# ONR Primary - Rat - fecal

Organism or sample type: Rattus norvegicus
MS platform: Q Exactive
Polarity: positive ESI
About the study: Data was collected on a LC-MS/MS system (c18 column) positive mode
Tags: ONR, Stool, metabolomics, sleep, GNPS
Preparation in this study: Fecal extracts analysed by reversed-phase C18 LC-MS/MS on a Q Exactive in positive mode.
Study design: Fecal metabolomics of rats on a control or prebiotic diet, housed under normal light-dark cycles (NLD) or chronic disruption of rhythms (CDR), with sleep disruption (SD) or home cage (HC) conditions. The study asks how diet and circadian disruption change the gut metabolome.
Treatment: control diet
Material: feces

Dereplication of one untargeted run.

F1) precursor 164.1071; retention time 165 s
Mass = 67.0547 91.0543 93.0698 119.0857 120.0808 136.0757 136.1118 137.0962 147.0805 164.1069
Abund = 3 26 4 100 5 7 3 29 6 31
assignment = - [C7H7+ (loss of C3H7NO)] - [C9H11+ (loss of CH3NO)] [C8H10N+ (loss of C2H4O)] [C8H10NO+ (loss of C2H4)] - [C9H13O+ (loss of HCN)] [C10H11O+ (loss of NH3)] [precursor]
Interpretation: Ion formula C10H14NO+; adduct and structure open.

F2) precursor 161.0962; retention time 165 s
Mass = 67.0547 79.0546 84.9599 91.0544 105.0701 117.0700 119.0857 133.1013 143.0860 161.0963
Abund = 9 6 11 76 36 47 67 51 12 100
assignment = [C5H7+ (loss of C6H6O)] [C6H7+ (loss of C5H6O)] - [C7H7+ (loss of C4H6O)] [C8H9+ (loss of C3H4O)] [C9H9+ (loss of C2H4O)] [C9H11+ (loss of C2H2O)] [C10H13+ (loss of CO)] [C11H11+ (loss of H2O)] [precursor]
Interpretation: Ion formula C11H13O+; adduct and structure open.

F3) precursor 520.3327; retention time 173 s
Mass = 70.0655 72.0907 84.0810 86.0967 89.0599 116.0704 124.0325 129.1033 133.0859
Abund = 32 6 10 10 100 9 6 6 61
assignment = - - - - [C4H9O2+] - - - [C6H13O3+]
Interpretation: Ion formula C22H50NO12+; adduct and structure open. Class: Organooxygen compounds.

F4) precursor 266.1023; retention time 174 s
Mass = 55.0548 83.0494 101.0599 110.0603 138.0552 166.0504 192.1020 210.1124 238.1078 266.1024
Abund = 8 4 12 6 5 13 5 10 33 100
assignment = [C4H7+] [C5H7O+] [C5H9O2+] [C6H8NO+] [C7H8NO2+] [C8H8NO3+] [C11H14NO2+ (loss of C2H2O3)] [C11H16NO3+ (loss of C2O2)] [C12H16NO4+ (loss of CO)] [precursor]
Interpretation: Ion formula C13H16NO5+; adduct and structure open.

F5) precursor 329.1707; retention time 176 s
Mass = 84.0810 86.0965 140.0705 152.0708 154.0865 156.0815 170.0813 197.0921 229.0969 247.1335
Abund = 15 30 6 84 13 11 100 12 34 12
assignment = [C5H10N+] [C5H12N+] [C7H10NO2+] [C8H10NO2+] [C8H12NO2+] [C11H10N+] [C8H12NO3+] [C9H13N2O3+] [C13H13N2O2+] -
Interpretation: Likely formula C15H24N2O6 ([M+H]+, ion C15H25N2O6+). Class: Carboxylic acids and derivatives.

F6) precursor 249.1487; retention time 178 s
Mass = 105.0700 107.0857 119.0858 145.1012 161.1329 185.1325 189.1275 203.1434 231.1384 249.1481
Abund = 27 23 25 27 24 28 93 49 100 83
assignment = [C8H9+] [C8H11+] [C9H11+] [C11H13+] [C12H17+ (loss of C3H4O3)] [C14H17+ (loss of CH2O2 + H2O)] [C13H17O+ (loss of C2H4O2)] [C14H19O+ (loss of CH2O2)] [C15H19O2+ (loss of H2O)] [precursor]
Interpretation: Ion formula C15H21O3+; adduct and structure open.

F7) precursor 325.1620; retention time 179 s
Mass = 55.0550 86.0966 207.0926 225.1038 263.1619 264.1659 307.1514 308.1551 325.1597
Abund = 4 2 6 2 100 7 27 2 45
assignment = - - - - [C14H24NaO3+ (loss of CH2O3)] - [C15H24NaO5+ (loss of H2O)] - [precursor]
Interpretation: Likely formula C15H26O6 ([M+Na]+, ion C15H26NaO6+).

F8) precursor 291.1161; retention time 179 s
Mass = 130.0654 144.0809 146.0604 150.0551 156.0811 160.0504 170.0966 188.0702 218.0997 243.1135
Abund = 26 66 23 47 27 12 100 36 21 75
assignment = [C9H8N+] [C10H10N+] [C9H8NO+] [C8H8NO2+] [C11H10N+] - [C12H12N+] [C11H10NO2+] [C13H16NS+ (loss of C2H3NO2)] [C14H15N2O2+ (loss of CH4S)]
Interpretation: Likely formula C15H18N2O2S ([M+H]+, ion C15H19N2O2S+).
Candidates for C15H18N2O2S [M+H]+, with the chance of each: CSCCC1NC(C(=O)O)Cc2c1[nH]c1ccccc21 (in silico), p=19%; not listed, p=81%

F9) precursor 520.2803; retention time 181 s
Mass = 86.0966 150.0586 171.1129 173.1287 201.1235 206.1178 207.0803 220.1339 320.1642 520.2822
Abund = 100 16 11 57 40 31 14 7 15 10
assignment = [C5H12N+] [C5H12NO2S+] [C8H15N2O2+] [C8H17N2O2+] [C9H17N2O3+] [C12H16NO2+] - [C13H18NO2+] [C13H26N3O4S+] [precursor]
Interpretation: Likely formula C22H41N5O7S ([M+H]+, ion C22H42N5O7S+). Class: Polypeptides.

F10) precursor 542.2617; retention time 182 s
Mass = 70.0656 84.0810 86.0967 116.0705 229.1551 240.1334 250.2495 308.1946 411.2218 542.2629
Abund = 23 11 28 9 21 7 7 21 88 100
assignment = [C4H8N+] [C5H10N+] [C5H12N+] [C5H10NO2+] [C11H21N2O3+] - [C15H33NNa+] - - [precursor]
Interpretation: Likely formula C22H41N5O7S ([M+Na]+, ion C22H41N5NaO7S+). This ion alone may not settle the call.

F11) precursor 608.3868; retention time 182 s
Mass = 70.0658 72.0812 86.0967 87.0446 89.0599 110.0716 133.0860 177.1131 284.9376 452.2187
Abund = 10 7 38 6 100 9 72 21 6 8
assignment = - - - [C4H7O2+] [C4H9O2+] - [C6H13O3+] [C8H17O4+] - -
Interpretation: Ion formula C26H58NO14+; adduct and structure open.

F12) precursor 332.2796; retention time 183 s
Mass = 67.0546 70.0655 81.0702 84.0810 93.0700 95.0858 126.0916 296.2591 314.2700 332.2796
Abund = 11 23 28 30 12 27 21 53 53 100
assignment = [C5H7+] [C4H8N+] [C6H9+] [C5H10N+] [C7H9+] [C7H11+] [C7H12NO+] [C18H34NO2+ (loss of 2 H2O)] [C18H36NO3+ (loss of H2O)] [precursor]
Interpretation: Best ion formula, uncertain: C18H38NO4+.

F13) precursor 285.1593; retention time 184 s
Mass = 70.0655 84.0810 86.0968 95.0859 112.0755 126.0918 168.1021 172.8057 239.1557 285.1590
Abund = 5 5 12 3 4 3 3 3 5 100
assignment = [C4H8N+] [C5H10N+] [C5H12N+] [C7H11+] [C6H10NO+] [C7H12NO+] [C9H14NO2+] - [C16H19N2+ (loss of CH2O2)] [precursor]
Interpretation: Likely formula C17H20N2O2 ([M+H]+, ion C17H21N2O2+).

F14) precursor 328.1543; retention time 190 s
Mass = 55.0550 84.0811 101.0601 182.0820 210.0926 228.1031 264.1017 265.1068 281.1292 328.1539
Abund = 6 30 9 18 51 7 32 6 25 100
assignment = [C4H7+] [C5H10N+] [C5H9O2+] [C9H12NO3+] [C14H12NO+] [C14H14NO2+] [C17H14NO2+ (loss of C2H8O2)] - - [precursor]
Interpretation: Best ion formula, uncertain: C19H22NO4+.

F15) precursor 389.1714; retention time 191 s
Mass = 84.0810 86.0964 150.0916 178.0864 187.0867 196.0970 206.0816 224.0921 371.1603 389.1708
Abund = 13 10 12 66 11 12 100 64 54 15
assignment = [C5H10N+] [C5H12N+] [C9H12NO+] [C10H12NO2+] [C11H11N2O+] [C10H14NO3+] [C11H12NO3+] [C11H14NO4+] [C20H23N2O5+ (loss of H2O)] [precursor]
Interpretation: Ion formula C20H25N2O6+; adduct and structure open.

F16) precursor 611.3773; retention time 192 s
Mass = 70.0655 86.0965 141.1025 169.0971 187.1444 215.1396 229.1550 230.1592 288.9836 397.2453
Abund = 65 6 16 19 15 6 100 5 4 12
assignment = [C4H8N+] [C5H12N+] [C7H13N2O+] [C8H13N2O2+] [C9H19N2O2+] [C10H19N2O3+] [C11H21N2O3+] - - [C19H33N4O5+]
Interpretation: Likely formula C29H50N6O8 ([M+H]+, ion C29H51N6O8+).

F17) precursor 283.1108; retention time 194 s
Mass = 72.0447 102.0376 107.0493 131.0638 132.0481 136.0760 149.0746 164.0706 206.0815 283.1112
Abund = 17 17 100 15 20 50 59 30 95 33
assignment = [C3H6NO+] [C4H8NS+] [C7H7O+] [C5H11N2S+] [C5H10NOS+] [C8H10NO+] [C5H13N2OS+] [C9H10NO2+] [C11H12NO3+ (loss of C2H7NS)] [precursor]
Interpretation: Likely formula C13H18N2O3S ([M+H]+, ion C13H19N2O3S+).
Candidates for C13H18N2O3S [M+H]+, with the chance of each: O=C(CCN=C(O)Cc1ccc(O)cc1)NCCS (in silico), p=12%; not listed, p=88%

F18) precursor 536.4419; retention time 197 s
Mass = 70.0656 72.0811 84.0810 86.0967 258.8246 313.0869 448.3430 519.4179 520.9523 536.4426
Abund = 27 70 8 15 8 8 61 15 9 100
assignment = [C4H8N+] [C4H10N+] [C5H10N+] [C5H12N+] - - [C27H46NO4+ (loss of C4H12N2)] [C31H55N2O4+ (loss of NH3)] - [precursor]
Interpretation: Likely formula C31H57N3O4 ([M+H]+, ion C31H58N3O4+).
Candidates for C31H57N3O4 [M+H]+, with the chance of each: CC(CCC(=O)NCCCNCCCCN)C1CCC2C3C(O)C(O)C4CC(O)CCC4(C)C3CCC12C (in silico), p=16%; Spermidine-CA, CC(CCC(=O)NCCCNCCCCN)C1CCC2C3C(O)CC4CC(O)CCC4(C)C3CC(O)C12C (in silico), p=3%; not listed, p=81%

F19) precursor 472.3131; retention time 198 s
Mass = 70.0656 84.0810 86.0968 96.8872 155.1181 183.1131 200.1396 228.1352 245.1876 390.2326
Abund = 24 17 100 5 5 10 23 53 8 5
assignment = [C4H8N+] [C5H10N+] [C5H12N+] - [C8H15N2O+] [C9H15N2O2+] [C9H18N3O2+] [C10H18N3O3+] [C12H25N2O3+] -
Interpretation: Likely formula C22H41N5O6 ([M+H]+, ion C22H42N5O6+).

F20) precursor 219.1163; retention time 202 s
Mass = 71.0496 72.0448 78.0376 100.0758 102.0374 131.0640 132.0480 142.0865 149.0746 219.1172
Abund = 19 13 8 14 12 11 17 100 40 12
assignment = [C4H7O+] [C3H6NO+] [C2H8NS+] [C5H10NO+] [C4H8NS+] [C5H11N2S+ (loss of C4H8O2)] [C5H10NOS+ (loss of C4H9NO)] [C7H12NO2+ (loss of C2H7NS)] [C5H13N2OS+ (loss of C4H6O)] [precursor]
Interpretation: Likely formula C9H18N2O2S ([M+H]+, ion C9H19N2O2S+).
Candidates for C9H18N2O2S [M+H]+, with the chance of each: CC(C)C(=O)NCCC(=O)NCCS (in silico), p=16%; N-[3-oxo-3-(2-sulfanylethylamino)propyl]butanamide, CCCC(=O)NCCC(=O)NCCS, p=8%; not listed, p=76%

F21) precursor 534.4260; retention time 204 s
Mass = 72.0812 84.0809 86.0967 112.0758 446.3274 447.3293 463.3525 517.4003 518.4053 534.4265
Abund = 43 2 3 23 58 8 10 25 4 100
assignment = [C4H10N+] - [C5H12N+] [C6H10NO+] [C27H44NO4+ (loss of C4H12N2)] - [C27H47N2O4+ (loss of C4H9N)] [C31H53N2O4+ (loss of NH3)] - [precursor]
Interpretation: Ion formula C31H56N3O4+; adduct and structure open.

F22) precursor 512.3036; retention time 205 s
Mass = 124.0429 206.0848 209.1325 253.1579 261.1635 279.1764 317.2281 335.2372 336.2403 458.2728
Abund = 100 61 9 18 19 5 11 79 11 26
assignment = [C3H10NO2S+] [C8H16NO3S+] [C16H17+] [C18H21O+] [C20H21+] [C20H23O+] [C24H29+] [C24H31O+] - [C27H40NO3S+ (loss of 3 H2O)]
Interpretation: Likely formula C27H45NO6S ([M+H]+, ion C27H46NO6S+). Class: Steroids and steroid derivatives.
Candidates for C27H45NO6S [M+H]+, with the chance of each: CC(CCC(=O)NCCS(C)(=O)=O)C1CCC2C3C(=O)CC4CC(O)CCC4(C)C3CC(O)C12C (in silico), p=18%; not listed, p=82%

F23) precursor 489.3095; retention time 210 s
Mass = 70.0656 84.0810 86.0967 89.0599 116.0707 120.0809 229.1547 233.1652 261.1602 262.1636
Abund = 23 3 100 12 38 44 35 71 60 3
assignment = [C4H8N+] - [C5H12N+] - [C5H10NO2+] [C8H10N+] [C11H21N2O3+] [C14H21N2O+] [C15H21N2O2+] -
Interpretation: Ion formula C26H41N4O5+; adduct and structure open. Class: Polypeptides.

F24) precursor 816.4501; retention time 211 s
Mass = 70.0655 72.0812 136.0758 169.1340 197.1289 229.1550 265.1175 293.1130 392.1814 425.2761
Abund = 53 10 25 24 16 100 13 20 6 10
assignment = [C4H8N+] [C4H10N+] [C8H10NO+] [C9H17N2O+] [C10H17N2O2+] [C11H21N2O3+] - [C14H17N2O5+] - -
Interpretation: Ion formula C40H62N7O11+; adduct and structure open. Class: Carboxylic acids and derivatives.

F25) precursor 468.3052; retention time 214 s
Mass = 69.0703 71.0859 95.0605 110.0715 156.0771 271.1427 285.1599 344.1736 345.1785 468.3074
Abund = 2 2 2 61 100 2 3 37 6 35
assignment = - - - [C5H8N3+] [C6H10N3O2+] - - - - [precursor]
Interpretation: Likely formula C24H41N3O6 ([M+H]+, ion C24H42N3O6+). Class: Carboxylic acids and derivatives.

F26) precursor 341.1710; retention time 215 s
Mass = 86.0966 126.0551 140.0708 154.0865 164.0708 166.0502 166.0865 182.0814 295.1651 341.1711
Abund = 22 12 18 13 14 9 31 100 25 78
assignment = [C5H12N+] [C6H8NO2+] [C7H10NO2+] [C8H12NO2+] [C9H10NO2+] [C8H8NO3+] [C9H12NO2+] [C9H12NO3+] [C15H23N2O4+ (loss of CH2O2)] [precursor]
Interpretation: Ion formula C16H25N2O6+; adduct and structure open.

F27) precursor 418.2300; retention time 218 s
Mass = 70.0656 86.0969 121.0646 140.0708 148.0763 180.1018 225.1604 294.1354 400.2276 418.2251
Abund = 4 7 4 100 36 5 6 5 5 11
assignment = [C4H8N+] [C5H12N+] [C8H9O+] [C7H10NO2+] [C9H10NO+] [C10H14NO2+] [C12H21N2O2+] [C15H20NO5+] - -
Interpretation: Likely formula C22H31N3O5 ([M+H]+, ion C22H32N3O5+).
Candidates for C22H31N3O5 [M+H]+, with the chance of each: CCC(C)C(NC(=O)C1CCCN1C(C)=O)C(=O)NC(Cc1ccccc1)C(=O)O (in silico), p=10%; CC(=O)N1CCCC1C(=O)NC(CC(C)C)C(=O)NC(Cc1ccccc1)C(=O)O (in silico), p=4%; CC(=O)N1CCCC1C(=O)NC(Cc1ccccc1)C(=O)NC(CC(C)C)C(=O)O, p=3%; not listed, p=83%

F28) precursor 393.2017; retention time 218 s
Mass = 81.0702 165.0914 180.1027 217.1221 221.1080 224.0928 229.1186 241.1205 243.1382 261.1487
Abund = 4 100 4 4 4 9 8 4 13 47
assignment = - [C10H13O2+] - - - [C11H14NO4+] [C10H17N2O4+] - [C16H19O2+] [C16H21O3+]
Interpretation: Likely formula C20H28N2O6 ([M+H]+, ion C20H29N2O6+).
Candidates for C20H28N2O6 [M+H]+, with the chance of each: Cc1c(C)c2c(c(C)c1O)CCC(C)(CCC(=O)NC(CC(N)=O)C(=O)O)O2 (in silico), p=18%; not listed, p=82%

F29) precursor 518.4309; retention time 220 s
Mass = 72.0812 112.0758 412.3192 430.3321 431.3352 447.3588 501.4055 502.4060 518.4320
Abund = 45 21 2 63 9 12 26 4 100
assignment = [C4H10N+] [C6H10NO+] - [C27H44NO3+ (loss of C4H12N2)] - - [C31H53N2O3+ (loss of NH3)] - [precursor]
Interpretation: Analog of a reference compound (CC(CCC(=O)NCCCNCCCCN)C1CCC2C3C(O)CC4CC(O)CCC4(C)C3CCC12C); mass difference -2.0157, -H2. Formula C31H55N3O3, [M+H]+. Probably two fewer hydrogens (one more ring or double bond); the site is not known. The formula is firmer than the structure.

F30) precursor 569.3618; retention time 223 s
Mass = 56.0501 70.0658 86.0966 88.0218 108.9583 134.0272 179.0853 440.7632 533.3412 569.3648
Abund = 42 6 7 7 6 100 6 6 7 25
assignment = [C3H6N+] [C4H8N+] [C5H12N+] [C3H6NS+] [CHO4S+] [C4H8NO2S+] - - [C30H49N2O4S+ (loss of 2 H2O)] [precursor]
Interpretation: Likely formula C30H52N2O6S ([M+H]+, ion C30H53N2O6S+).

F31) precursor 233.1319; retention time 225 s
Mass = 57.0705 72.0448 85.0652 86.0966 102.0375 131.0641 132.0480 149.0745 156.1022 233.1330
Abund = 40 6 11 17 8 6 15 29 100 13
assignment = [C4H9+] [C3H6NO+] [C5H9O+] [C5H12N+] [C4H8NS+] [C5H11N2S+] [C5H10NOS+] [C5H13N2OS+ (loss of C5H8O)] [C8H14NO2+ (loss of C2H7NS)] [precursor]
Interpretation: Likely formula C10H20N2O2S ([M+H]+, ion C10H21N2O2S+).
Candidates for C10H20N2O2S [M+H]+, with the chance of each: CCC(C)C(=O)NCCC(=O)NCCS (in silico), p=15%; not listed, p=85%

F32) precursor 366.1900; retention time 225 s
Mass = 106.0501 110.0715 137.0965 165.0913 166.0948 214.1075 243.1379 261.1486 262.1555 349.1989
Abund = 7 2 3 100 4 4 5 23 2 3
assignment = [C3H8NO3+] - - [C10H13O2+] - - [C16H19O2+] [C16H21O3+] - -
Interpretation: Ion formula C19H28NO6+; adduct and structure open.

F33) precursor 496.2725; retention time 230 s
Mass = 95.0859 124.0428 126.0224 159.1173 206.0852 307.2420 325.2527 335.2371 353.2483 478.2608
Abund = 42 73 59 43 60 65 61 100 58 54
assignment = [C7H11+] [C3H10NO2S+] [C2H8NO3S+] [C12H15+] [C8H16NO3S+] [C23H31+] [C23H33O+] [C24H31O+] [C24H33O2+] [C26H40NO5S+ (loss of H2O)]
Interpretation: Ion formula C26H42NO6S+; adduct and structure open.

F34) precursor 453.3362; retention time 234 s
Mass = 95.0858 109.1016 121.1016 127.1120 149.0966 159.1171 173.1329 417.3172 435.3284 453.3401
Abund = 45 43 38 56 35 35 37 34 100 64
assignment = [C7H11+] [C8H13+] [C9H13+] [C8H15O+] [C10H13O+] [C12H15+] [C13H17+] [C30H41O+ (loss of 2 H2O)] [C30H43O2+ (loss of H2O)] [precursor]
Interpretation: Ion formula C30H45O3+; adduct and structure open.

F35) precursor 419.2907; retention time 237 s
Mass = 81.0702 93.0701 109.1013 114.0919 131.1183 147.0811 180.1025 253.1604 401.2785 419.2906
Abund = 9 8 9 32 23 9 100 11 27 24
assignment = [C6H9+] [C7H9+] [C8H13+] [C6H12NO+] [C6H15N2O+] [C10H11O+] [C10H14NO2+] - [C24H37N2O3+ (loss of H2O)] [precursor]
Interpretation: Ion formula C24H39N2O4+; adduct and structure open.

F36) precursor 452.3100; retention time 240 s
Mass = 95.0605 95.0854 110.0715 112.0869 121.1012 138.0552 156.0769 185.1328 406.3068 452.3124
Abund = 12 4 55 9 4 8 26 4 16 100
assignment = [C5H7N2+] [C7H11+] [C5H8N3+] [C5H10N3+] [C9H13+] - [C6H10N3O2+] [C14H17+] - [precursor]
Interpretation: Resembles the [M+H-H2O]+ spectrum of His-CA (CC(CCC(=O)NC(Cc1c[nH]cn1)C(=O)O)C1CCC2C3C(O)CC4CC(O)CCC4(C)C3CC(O)C12C, m/z 528.3432); the precursor differs by -C6H4. Ion formula C24H42N3O5+. Treat the relationship as a lead only.

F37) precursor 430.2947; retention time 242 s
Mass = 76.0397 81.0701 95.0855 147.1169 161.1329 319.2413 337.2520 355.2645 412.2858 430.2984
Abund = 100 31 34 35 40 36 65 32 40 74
assignment = [C2H6NO2+] [C6H9+] [C7H11+] [C11H15+] [C12H17+] [C24H31+] [C24H33O+ (loss of C2H7NO3)] [C24H35O2+ (loss of C2H5NO2)] [C26H38NO3+ (loss of H2O)] [precursor]
Interpretation: Ion formula C26H40NO4+; adduct and structure open. Class: Steroids and steroid derivatives.

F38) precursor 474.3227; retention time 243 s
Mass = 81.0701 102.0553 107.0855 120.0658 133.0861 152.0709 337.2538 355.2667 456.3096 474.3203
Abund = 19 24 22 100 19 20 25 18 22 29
assignment = [C6H9+] [C4H8NO2+] [C8H11+] [C4H10NO3+] - [C8H10NO2+] [C24H33O+] - [C28H42NO4+ (loss of H2O)] [precursor]
Interpretation: Ion formula C28H44NO5+; adduct and structure open.
